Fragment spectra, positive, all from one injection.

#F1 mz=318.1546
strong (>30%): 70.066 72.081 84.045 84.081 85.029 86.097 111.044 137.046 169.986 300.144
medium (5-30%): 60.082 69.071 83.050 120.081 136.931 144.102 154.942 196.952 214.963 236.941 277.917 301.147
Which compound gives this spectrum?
Ion formula probably C14H24NO7+. (p = 0.69). RT 0.4 min.

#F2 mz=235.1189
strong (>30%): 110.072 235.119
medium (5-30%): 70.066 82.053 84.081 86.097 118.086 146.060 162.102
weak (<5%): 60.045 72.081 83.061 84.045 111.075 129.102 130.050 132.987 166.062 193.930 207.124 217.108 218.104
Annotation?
Fragment formulas: 110.072 C5H8N3+, 86.097 C5H12N+, 70.066 C4H8N+. Ion formula C11H15N4O2+; adduct and structure open. Likely class: Carboxylic acids and derivatives. (p = 1.00). RT 0.3 min.

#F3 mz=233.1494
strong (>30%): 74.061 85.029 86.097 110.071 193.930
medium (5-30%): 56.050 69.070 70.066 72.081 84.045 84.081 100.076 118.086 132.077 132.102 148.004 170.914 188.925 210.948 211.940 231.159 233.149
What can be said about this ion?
Fragment formulas: 132.102 C6H14NO2+, 86.097 C5H12N+, 85.029 C4H5O2+, 74.061 C3H8NO+, 72.081 C4H10N+, 70.066 C4H8N+. Ion formula C10H21N2O4+; adduct and structure open. Likely class: Carboxylic acids and derivatives. (p = 1.00). RT 0.5 min.

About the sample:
Organism: Mus musculus
Mass spectrometer: Q Exactive
This injection: material: heart slices; method: C8 column, positive mode, Q Exactive; extract: methanol-water (1:1); latitude and longitude as deposited: 35.19 N, 97.44 W
Dataset: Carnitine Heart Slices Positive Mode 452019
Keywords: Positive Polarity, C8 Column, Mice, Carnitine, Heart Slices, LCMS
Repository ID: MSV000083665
